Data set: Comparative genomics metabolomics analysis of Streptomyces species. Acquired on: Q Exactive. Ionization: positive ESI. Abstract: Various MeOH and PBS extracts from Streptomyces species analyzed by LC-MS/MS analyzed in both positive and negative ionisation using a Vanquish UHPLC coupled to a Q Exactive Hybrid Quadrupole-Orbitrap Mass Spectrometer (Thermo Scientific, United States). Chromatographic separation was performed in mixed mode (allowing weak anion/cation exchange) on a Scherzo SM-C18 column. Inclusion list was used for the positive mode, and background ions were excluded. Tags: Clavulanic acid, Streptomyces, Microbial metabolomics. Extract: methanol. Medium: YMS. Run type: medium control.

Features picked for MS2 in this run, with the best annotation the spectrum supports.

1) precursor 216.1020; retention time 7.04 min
strong (>30%): 158.0601 [C10H8NO+ (loss of C3H6O)]
medium (5-30%): 130.0653 [C9H8N+ (loss of C4H6O2)] 157.0262 170.1374 216.1004 [precursor]
weak (<5%): 81.0350 86.0980 141.1025 142.1053 144.0809 [C10H10N+ (loss of C3H4O2)] 159.0678 168.9582 186.9680 198.0909 198.1117 198.1311
The ion is C13H14NO2+.

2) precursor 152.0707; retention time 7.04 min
strong (>30%): 134.0601 [C8H8NO+ (loss of H2O)] 152.0705 [precursor]
medium (5-30%): 106.0655 [C7H8N+ (loss of CH2O2)] 107.0495 [C7H7O+ (loss of CH3NO)] 110.0604 [C6H8NO+ (loss of C2H2O)] 124.0758 [C7H10NO+ (loss of CO)] 137.0836
weak (<5%): 79.0550 [C6H7+ (loss of C2H3NO2)] 80.0498 82.0656 [C5H8N+ (loss of C3H2O2)] 83.0498 [C5H7O+ (loss of C3H3NO)] 95.0497 [C6H7O+ (loss of C2H3NO)] 96.0448 96.0811 [C6H10N+ (loss of C2O2)] 108.0446 [C6H6NO+ (loss of C2H4O)] 109.0525 135.0440 [C8H7O2+ (loss of NH3)] 135.0805
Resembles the [M+H-H2O]+ spectrum of 3,4-dihydroxyphenylglycol (OCC(O)c1ccc(O)c(O)c1, m/z 153.0546); the precursor differs by +HN -O. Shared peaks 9, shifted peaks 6. That gives C8H10NO2+. The formula is firmer than the structure.

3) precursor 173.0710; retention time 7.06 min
strong (>30%): 118.0654 [C8H8N+ (loss of C2HNO)] 130.0653 [C9H8N+ (loss of HNCO)] 145.0761 [C9H9N2+ (loss of CO)] 173.0709 [precursor]
medium (5-30%): 72.9378 90.9481 125.9611 131.0606 [C8H7N2+ (loss of C2H2O)] 146.0602 [C9H8NO+ (loss of HCN)] 148.9768 149.9618 149.9791 156.0443 [C10H6NO+ (loss of NH3)]
weak (<5%): 99.0269 108.9588 142.0084 150.0144 167.9719
The ion is C10H9N2O+.

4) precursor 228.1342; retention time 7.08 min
strong (>30%): 141.1023 [C7H13N2O+ (loss of C3H5NO2)] 169.0972 [C8H13N2O2+ (loss of C2H5NO)] 211.1077 [C10H15N2O3+ (loss of NH3)]
medium (5-30%): 85.0402 [C3H5N2O+ (loss of C7H13NO2)] 113.0349 [C4H5N2O2+ (loss of C6H13NO)] 113.1077 [C6H13N2+ (loss of C4H5NO3)]
weak (<5%): 84.0812 86.0970 228.1345 [precursor]
Likely formula C10H17N3O3 ([M+H]+, ion C10H18N3O3+). Class: Carboxylic acids and derivatives.
Possible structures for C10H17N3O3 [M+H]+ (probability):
Cordycedipeptide A, CCC(C)C1NC(=O)C(CC(N)=O)NC1=O: 39%
CC(C)CC1NC(=O)C(CC(N)=O)NC1=O: 20%
none of these: 41%

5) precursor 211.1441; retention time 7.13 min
strong (>30%): 85.0402 [C3H5N2O+ (loss of C8H14O)] 86.0970 [C5H12N+ (loss of C6H7NO2)] 113.0349 [C4H5N2O2+ (loss of C7H14)] 113.1076 [C6H13N2+ (loss of C5H6O2)] 141.1022 [C7H13N2O+ (loss of C4H6O)] 169.0972 [C8H13N2O2+ (loss of C3H6)] 211.1439 [precursor]
medium (5-30%): 70.0658 [C4H8N+ (loss of C7H11NO2)] 84.0814 [C5H10N+ (loss of C6H9NO2)] 98.0605 [C5H8NO+ (loss of C6H11NO)] 165.1022 [C9H13N2O+ (loss of C2H6O)] 183.1494 [C10H19N2O+ (loss of CO)]
weak (<5%): 73.0403 96.0812 114.0916 138.1279 [C9H16N+ (loss of C2H3NO2)] 155.1543 193.0977
Likely formula C11H18N2O2 ([M+H]+, ion C11H19N2O2+). Class: Carboxylic acids and derivatives.
Possible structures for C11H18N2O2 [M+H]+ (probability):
Cyclo(proline-leucine), CC(C)CC1NC(=O)C2CCCN2C1=O: 22%
none of these: 78%

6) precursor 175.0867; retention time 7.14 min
strong (>30%): 175.0866 [precursor]
medium (5-30%): 85.0290 133.0762 [C8H9N2+ (loss of C2H2O)] 134.0602 [C8H8NO+ (loss of C2H3N)]
weak (<5%): 91.0547 [C7H7+ (loss of C3H4N2O)] 97.0289 106.0654 [C7H8N+ (loss of C3H3NO)] 107.0494 [C7H7O+ (loss of C3H4N2)] 115.0393 119.0857 [C9H11+ (loss of CN2O)] 126.9556 129.0700 130.0657 [C9H8N+ (loss of CH3NO)] 144.9661 146.0839 147.0805 147.0917 [C9H11N2+ (loss of CO)] 157.0757 [C10H9N2+ (loss of H2O)]
The ion is C10H11N2O+.

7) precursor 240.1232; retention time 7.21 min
strong (>30%): 178.1227 [C11H16NO+ (loss of CH2O3)]
medium (5-30%): 94.0656 [C6H8N+ (loss of C6H10O4)] 95.0497 [C6H7O+ (loss of C6H11NO3)] 119.0495 [C8H7O+ (loss of C4H11NO3)] 122.0603 [C7H8NO+ (loss of C5H10O3)] 126.0551 [C6H8NO2+ (loss of C6H10O2)] 136.0758 [C8H10NO+ (loss of C4H8O3)] 150.1279 [C10H16N+ (loss of C2H2O4)] 166.1227 [C10H16NO+ (loss of C2H2O3)] 194.1177 [C11H16NO2+ (loss of CH2O2)] 196.1333 [C11H18NO2+ (loss of CO2)] 240.1230 [precursor]
weak (<5%): 84.0815 98.0970 121.0650 136.1122 161.0961 [C11H13O+ (loss of CH5NO3)] 222.1134
Likely formula C12H17NO4 ([M+H]+, ion C12H18NO4+).

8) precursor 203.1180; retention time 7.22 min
strong (>30%): 160.0757 [C10H10NO+ (loss of C2H5N)] 203.1183 [precursor]
medium (5-30%): 105.0703 [C8H9+ (loss of C4H6N2O)] 132.0445 [C8H6NO+ (loss of C4H9N)] 132.0809 [C9H10N+ (loss of C3H5NO)] 135.0919 [C8H11N2+ (loss of C4H4O)] 147.1169 [C11H15+ (loss of CN2O)] 153.1024 [C8H13N2O+ (loss of C4H2)]
weak (<5%): 81.0452 95.0860 [C7H11+ (loss of C5H4N2O)] 107.0856 109.1014 118.0653 [C8H8N+ (loss of C4H7NO)] 119.0859 [C9H11+ (loss of C3H4N2O)] 121.0654 144.0810 [C10H10N+ (loss of C2H5NO)] 175.0868 [C10H11N2O+ (loss of C2H4)] 185.1073 [C12H13N2+ (loss of H2O)]
Likely formula C12H14N2O ([M+H]+, ion C12H15N2O+).
